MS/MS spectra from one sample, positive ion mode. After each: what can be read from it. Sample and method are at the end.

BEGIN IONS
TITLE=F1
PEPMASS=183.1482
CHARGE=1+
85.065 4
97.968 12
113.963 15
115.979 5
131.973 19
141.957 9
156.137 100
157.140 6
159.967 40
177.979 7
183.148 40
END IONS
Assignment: Ion C10H19N2O+, likely [M+H]+ of C10H18N2O; structure open. Estimated probability 0.92. Elutes at 1.6 min.
Annotated peaks: 85.065 C5H9O+ (loss of C5H10N2); 156.137 C9H18NO+ (loss of HCN); 183.148 C10H19N2O+ (precursor)

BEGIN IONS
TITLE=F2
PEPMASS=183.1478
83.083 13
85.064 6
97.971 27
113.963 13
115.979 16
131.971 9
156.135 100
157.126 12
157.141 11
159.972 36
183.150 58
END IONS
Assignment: No confident match or formula. Elutes at 3.3 min.

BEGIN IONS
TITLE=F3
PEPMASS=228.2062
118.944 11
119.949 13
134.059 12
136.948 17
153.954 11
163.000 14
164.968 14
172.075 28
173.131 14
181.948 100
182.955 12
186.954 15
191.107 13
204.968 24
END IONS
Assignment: No annotation. Elutes at 1.6 min.

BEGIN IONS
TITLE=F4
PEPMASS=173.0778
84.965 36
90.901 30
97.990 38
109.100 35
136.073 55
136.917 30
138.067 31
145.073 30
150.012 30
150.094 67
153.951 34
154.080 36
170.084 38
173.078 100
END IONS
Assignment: Unassigned. Elutes at 1.7 min.

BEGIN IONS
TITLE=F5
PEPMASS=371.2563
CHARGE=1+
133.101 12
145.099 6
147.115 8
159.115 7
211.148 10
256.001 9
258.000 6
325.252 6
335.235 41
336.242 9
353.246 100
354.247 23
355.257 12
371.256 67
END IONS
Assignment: Ion formula C24H35O3+; adduct and structure open. Class: Steroids and steroid derivatives. Estimated probability 0.98. Elutes at 3.4 min.
Structure candidates, most likely first: 3-Oxo-5beta-chola-7,11-dien-24-oic Acid, CC(CCC(=O)O)C1CCC2C3=CCC4CC(=O)CCC4(C)C3C=CC21C as [M+H]+ (13%); 3-Dehydrocholic acid, CC(CCC(=O)O)C1CCC2C3C(O)CC4CC(=O)CCC4(C)C3CC(O)C12C as [M+H-2H2O]+ (5%); none of these (82%)
Annotated peaks: 133.101 C10H13+; 145.099 C11H13+; 147.115 C11H15+; 159.115 C12H15+; 211.148 C16H19+; 325.252 C23H33O+ (loss of CH2O2); 335.235 C24H31O+ (loss of 2 H2O); 353.246 C24H33O2+ (loss of H2O); 371.256 C24H35O3+ (precursor)

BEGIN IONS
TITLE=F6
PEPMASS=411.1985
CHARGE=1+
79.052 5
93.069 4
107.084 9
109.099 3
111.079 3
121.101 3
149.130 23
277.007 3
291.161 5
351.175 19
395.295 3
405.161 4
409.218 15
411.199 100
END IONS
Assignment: Ion C19H32NaO8+, likely [M+Na]+ of C19H32O8; structure open. Class: Carboxylic acids and derivatives. Estimated probability 0.93. Elutes at 3.6 min.
Annotated peaks: 93.069 C7H9+; 107.084 C8H11+; 111.079 C7H11O+; 121.101 C9H13+; 351.175 C17H28NaO6+ (loss of C2H4O2); 411.199 C19H32NaO8+ (precursor)

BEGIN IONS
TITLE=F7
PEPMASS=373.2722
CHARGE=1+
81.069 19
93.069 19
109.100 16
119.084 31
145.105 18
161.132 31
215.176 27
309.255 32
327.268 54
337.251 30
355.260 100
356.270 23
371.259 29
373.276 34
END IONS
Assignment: Ion formula C24H37O3+; adduct and structure open. Class: Steroids and steroid derivatives. Estimated probability 0.99. Elutes at 3.5 min.
Annotated peaks: 81.069 C6H9+; 93.069 C7H9+; 109.100 C8H13+; 119.084 C9H11+; 161.132 C12H17+; 309.255 C23H33+ (loss of CH2O2 + H2O); 327.268 C23H35O+ (loss of CH2O2); 337.251 C24H33O+ (loss of 2 H2O); 355.260 C24H35O2+ (loss of H2O)

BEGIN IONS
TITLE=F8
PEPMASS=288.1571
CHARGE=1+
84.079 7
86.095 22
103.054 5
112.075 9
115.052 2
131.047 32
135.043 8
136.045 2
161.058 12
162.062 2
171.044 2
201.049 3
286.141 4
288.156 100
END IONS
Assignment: Ion C17H22NO3+, likely [M+H]+ of C17H21NO3; structure open. Class: Benzodioxoles. Estimated probability 0.97. Elutes at 3.6 min.
Structure candidates for C17H21NO3 [M+H]+, most likely first: 5-(1,3-benzodioxol-5-yl)-1-piperidin-1-ylpent-4-en-1-one, O=C(CCC=Cc1ccc2c(c1)OCO2)N1CCCCC1 (in silico) (15%); none of these (85%)
Annotated peaks: 84.079 C5H10N+; 86.095 C5H12N+; 103.054 C8H7+; 112.075 C6H10NO+; 131.047 C9H7O+; 135.043 C8H7O2+; 161.058 C10H9O2+; 171.044 C11H7O2+; 288.156 C17H22NO3+ (precursor)

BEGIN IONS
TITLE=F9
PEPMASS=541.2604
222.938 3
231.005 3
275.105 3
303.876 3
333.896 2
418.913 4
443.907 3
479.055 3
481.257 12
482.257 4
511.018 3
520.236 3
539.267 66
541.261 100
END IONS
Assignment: Unknown. Elutes at 1.6 min.

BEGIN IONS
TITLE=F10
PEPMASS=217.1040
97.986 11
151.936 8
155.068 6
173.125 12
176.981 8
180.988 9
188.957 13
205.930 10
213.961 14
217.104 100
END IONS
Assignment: No annotation. Elutes at 1.7 min.

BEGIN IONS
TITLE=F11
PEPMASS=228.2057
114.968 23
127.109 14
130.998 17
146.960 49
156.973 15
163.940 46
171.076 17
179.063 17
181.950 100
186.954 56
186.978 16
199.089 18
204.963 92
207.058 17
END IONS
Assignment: No confident match or formula. Elutes at 1.6 min.

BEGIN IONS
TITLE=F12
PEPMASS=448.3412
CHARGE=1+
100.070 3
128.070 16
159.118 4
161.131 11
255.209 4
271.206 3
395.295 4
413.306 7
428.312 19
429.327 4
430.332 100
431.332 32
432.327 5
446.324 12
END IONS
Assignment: Ion formula C27H46NO4+; adduct and structure open. Class: Steroids and steroid derivatives. Estimated probability 1.00. Elutes at 3.0 min.
Annotated peaks: 128.070 C6H10NO2+; 161.131 C12H17+; 255.209 C19H27+; 430.332 C27H44NO3+ (loss of H2O)

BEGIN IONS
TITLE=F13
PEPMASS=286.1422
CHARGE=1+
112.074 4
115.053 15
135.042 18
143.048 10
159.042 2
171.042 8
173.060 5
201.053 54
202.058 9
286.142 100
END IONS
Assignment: [M+H]+ of Piperine (C17H19NO3); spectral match. C1Oc2ccc(C=CC=CC(=O)N3CCCCC3)cc2O1. Elutes at 3.7 min.
Annotated peaks: 112.074 C6H10NO+; 115.053 C9H7+; 135.042 C8H7O2+; 143.048 C10H7O+; 159.042 C10H7O2+; 171.042 C11H7O2+; 173.060 C11H9O2+; 201.053 C12H9O3+ (loss of C5H11N); 286.142 C17H20NO3+ (precursor)

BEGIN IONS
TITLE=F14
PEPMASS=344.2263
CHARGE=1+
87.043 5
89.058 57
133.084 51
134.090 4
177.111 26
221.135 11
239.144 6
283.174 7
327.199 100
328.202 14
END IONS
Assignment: [M+NH4]+ of C14H30O8: heptaethylene glycol, OCCOCCOCCOCCOCCOCCOCCO, or an isomer much like it. Class: Organooxygen compounds. Estimated probability 0.96. Elutes at 0.5 min.
Structure candidates for C14H30O8 [M+NH4]+, most likely first: heptaethylene glycol, OCCOCCOCCOCCOCCOCCOCCO (47%); none of these (53%)
Annotated peaks: 87.043 C4H7O2+; 89.058 C4H9O2+; 133.084 C6H13O3+; 177.111 C8H17O4+; 283.174 C12H27O7+ (loss of C2H7NO); 327.199 C14H31O8+ (loss of NH3)

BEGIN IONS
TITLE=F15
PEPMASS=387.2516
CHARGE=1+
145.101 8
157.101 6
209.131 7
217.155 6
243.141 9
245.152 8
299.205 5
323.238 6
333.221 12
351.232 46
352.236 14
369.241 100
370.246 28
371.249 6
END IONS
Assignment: Ion formula C24H35O4+; adduct and structure open. Estimated probability 0.99. Elutes at 3.1 min.
Annotated peaks: 145.101 C11H13+; 157.101 C12H13+; 209.131 C16H17+; 217.155 C15H21O+; 245.152 C16H21O2+; 333.221 C24H29O+ (loss of 3 H2O); 351.232 C24H31O2+ (loss of 2 H2O); 369.241 C24H33O3+ (loss of H2O)

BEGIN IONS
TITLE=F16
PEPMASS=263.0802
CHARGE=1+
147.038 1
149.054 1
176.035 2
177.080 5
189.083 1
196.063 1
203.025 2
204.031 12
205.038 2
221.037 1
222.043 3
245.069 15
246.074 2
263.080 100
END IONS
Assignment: Ion C13H12FN2O3+, likely [M+H]+ of C13H11FN2O3; structure open. Class: Quinolines and derivatives. Estimated probability 0.95. Elutes at 2.7 min.
Structure candidates for C13H11FN2O3 [M+H]+, most likely first: Nc1cc2c(cc1F)c(=O)c(C(=O)O)cn2C1CC1 (38%); none of these (62%)
Annotated peaks: 177.080 C10H10FN2+ (loss of C3H2O3); 205.038 C10H6FN2O2+ (loss of C3H6O); 245.069 C13H10FN2O2+ (loss of H2O); 263.080 C13H12FN2O3+ (precursor)

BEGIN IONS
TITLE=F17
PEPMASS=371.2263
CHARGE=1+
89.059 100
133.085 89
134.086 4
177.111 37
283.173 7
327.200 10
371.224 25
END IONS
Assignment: Ion formula C16H35O9+; adduct and structure open. Class: Organooxygen compounds. Estimated probability 0.99. Elutes at 0.6 min.
Annotated peaks: 89.059 C4H9O2+; 133.085 C6H13O3+; 177.111 C8H17O4+; 283.173 C12H27O7+ (loss of C4H8O2); 327.200 C14H31O8+ (loss of C2H4O); 371.224 C16H35O9+ (precursor)

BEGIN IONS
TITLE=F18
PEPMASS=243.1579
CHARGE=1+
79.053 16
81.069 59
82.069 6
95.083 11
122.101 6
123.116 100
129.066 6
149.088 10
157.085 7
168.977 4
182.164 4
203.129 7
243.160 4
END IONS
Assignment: Ion C13H23O4+, likely [M+H]+ of C13H22O4; structure open. Estimated probability 0.91. Elutes at 3.4 min.
Annotated peaks: 79.053 C6H7+; 81.069 C6H9+; 95.083 C7H11+; 123.116 C9H15+; 157.085 C8H13O3+ (loss of C5H10O); 243.160 C13H23O4+ (precursor)

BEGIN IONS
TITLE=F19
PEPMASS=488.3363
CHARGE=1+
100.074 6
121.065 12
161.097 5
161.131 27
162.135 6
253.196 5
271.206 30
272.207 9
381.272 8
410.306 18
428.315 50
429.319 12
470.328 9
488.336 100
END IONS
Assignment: Ion C29H46NO5+, likely [M+H]+ of C29H45NO5; structure open. Class: Steroids and steroid derivatives. Estimated probability 0.94. Elutes at 3.3 min.
Annotated peaks: 100.074 C5H10NO+; 121.065 C8H9O+; 161.131 C12H17+; 271.206 C19H27O+; 428.315 C27H42NO3+ (loss of C2H4O2); 488.336 C29H46NO5+ (precursor)

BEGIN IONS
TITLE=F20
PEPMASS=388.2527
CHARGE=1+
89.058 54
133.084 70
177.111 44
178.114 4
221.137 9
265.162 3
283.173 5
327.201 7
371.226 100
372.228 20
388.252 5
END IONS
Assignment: Best structure, with high confidence: Octaethylene glycol, OCCOCCOCCOCCOCCOCCOCCOCCO (C16H34O9, [M+NH4]+). Estimated probability 0.91. Elutes at 0.6 min.
Structure candidates for C16H34O9 [M+NH4]+, most likely first: Octaethylene glycol, OCCOCCOCCOCCOCCOCCOCCOCCO (91%); none of these (9%)
Annotated peaks: 89.058 C4H9O2+; 133.084 C6H13O3+; 177.111 C8H17O4+; 283.173 C12H27O7+; 327.201 C14H31O8+ (loss of C2H7NO); 371.226 C16H35O9+ (loss of NH3); 388.252 C16H38NO9+ (precursor)

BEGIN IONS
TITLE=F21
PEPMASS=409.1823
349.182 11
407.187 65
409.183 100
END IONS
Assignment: Not annotated. Elutes at 0.6 min.

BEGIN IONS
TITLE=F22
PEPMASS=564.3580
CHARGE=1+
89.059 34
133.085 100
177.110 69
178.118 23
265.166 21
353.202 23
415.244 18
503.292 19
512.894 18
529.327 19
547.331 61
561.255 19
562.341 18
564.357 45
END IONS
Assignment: Ion formula C24H54NO13+; adduct and structure open. Class: Organooxygen compounds. Estimated probability 0.94. Elutes at 1.7 min.
Annotated peaks: 89.059 C4H9O2+; 133.085 C6H13O3+; 177.110 C8H17O4+; 547.331 C24H51O13+ (loss of NH3); 564.357 C24H54NO13+ (precursor)

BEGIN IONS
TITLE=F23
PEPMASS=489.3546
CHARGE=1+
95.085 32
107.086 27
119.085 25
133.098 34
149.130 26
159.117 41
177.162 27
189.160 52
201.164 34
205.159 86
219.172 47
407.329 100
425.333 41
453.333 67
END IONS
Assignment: Ion formula C30H49O5+; adduct and structure open. Estimated probability 1.00. Elutes at 3.5 min.
Annotated peaks: 95.085 C7H11+; 107.086 C8H11+; 119.085 C9H11+; 159.117 C12H15+; 177.162 C13H21+; 205.159 C14H21O+; 219.172 C15H23O+; 407.329 C29H43O+ (loss of CH6O4); 453.333 C30H45O3+ (loss of 2 H2O)

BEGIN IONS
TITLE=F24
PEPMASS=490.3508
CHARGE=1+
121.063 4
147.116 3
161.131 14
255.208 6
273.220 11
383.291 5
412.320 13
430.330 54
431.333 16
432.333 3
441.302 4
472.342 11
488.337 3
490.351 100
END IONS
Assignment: Ion formula C29H48NO5+; adduct and structure open. Class: Steroids and steroid derivatives. Estimated probability 1.00. Elutes at 3.2 min.
Annotated peaks: 121.063 C8H9O+; 147.116 C11H15+; 161.131 C12H17+; 255.208 C19H27+; 273.220 C19H29O+; 383.291 C26H39O2+; 412.320 C27H42NO2+ (loss of C2H6O3); 430.330 C27H44NO3+ (loss of C2H4O2); 472.342 C29H46NO4+ (loss of H2O); 490.351 C29H48NO5+ (precursor)

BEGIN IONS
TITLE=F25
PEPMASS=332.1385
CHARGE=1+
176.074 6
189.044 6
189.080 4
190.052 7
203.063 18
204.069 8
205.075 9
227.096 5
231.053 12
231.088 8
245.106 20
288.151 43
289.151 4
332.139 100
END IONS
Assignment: Ion C17H19FN3O3+, likely [M+H]+ of C17H18FN3O3; structure open. Class: Quinolines and derivatives. Estimated probability 1.00. Elutes at 2.2 min.
Annotated peaks: 189.044 C10H6FN2O+; 189.080 C11H10FN2+; 227.096 C14H12FN2+; 231.053 C12H8FN2O2+; 231.088 C16H11N2+; 288.151 C16H19FN3O+ (loss of CO2); 332.139 C17H19FN3O3+ (precursor)

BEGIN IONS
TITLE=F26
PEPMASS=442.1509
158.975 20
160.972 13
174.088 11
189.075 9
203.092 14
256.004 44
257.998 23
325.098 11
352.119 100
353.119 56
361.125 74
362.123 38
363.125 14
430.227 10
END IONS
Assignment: Not annotated. Elutes at 3.3 min.

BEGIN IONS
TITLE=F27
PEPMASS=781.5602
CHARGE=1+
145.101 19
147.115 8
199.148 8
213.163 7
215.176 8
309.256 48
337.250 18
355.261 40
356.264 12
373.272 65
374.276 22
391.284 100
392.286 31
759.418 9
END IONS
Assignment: Ion formula C48H77O8+; adduct and structure open. Class: Steroids and steroid derivatives. Estimated probability 1.00. Elutes at 3.6 min.
Annotated peaks: 145.101 C11H13+; 147.115 C11H15+; 199.148 C15H19+; 213.163 C16H21+; 215.176 C16H23+; 309.256 C23H33+; 337.250 C24H33O+; 355.261 C24H35O2+; 373.272 C24H37O3+; 391.284 C24H39O4+

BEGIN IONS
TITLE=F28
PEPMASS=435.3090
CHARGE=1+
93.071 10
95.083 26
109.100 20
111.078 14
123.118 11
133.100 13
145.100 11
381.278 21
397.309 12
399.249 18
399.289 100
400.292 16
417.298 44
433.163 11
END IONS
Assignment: Ion formula C26H43O5+; adduct and structure open. Estimated probability 0.92. Elutes at 2.9 min.
Annotated peaks: 109.100 C8H13+; 133.100 C10H13+; 145.100 C11H13+; 381.278 C26H37O2+ (loss of 3 H2O); 399.289 C26H39O3+ (loss of 2 H2O); 417.298 C26H41O4+ (loss of H2O)

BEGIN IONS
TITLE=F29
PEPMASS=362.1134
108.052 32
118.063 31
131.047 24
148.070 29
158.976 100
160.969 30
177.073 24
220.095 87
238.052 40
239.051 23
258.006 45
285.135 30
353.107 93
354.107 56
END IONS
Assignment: Unassigned. Elutes at 3.5 min.

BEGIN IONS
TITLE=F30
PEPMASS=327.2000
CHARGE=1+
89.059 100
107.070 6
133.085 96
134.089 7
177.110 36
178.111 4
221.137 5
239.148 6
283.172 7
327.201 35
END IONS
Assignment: Ion formula C14H31O8+; adduct and structure open. Class: Organooxygen compounds. Estimated probability 1.00. Elutes at 0.5 min.
Annotated peaks: 89.059 C4H9O2+; 107.070 C4H11O3+; 133.085 C6H13O3+; 177.110 C8H17O4+; 221.137 C10H21O5+; 239.148 C10H23O6+ (loss of C4H8O2); 283.172 C12H27O7+ (loss of C2H4O); 327.201 C14H31O8+ (precursor)

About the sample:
Sample origin: Homo sapiens
Mass spectrometer: maXis
This injection: method: maXis QTOF LC-MS
Data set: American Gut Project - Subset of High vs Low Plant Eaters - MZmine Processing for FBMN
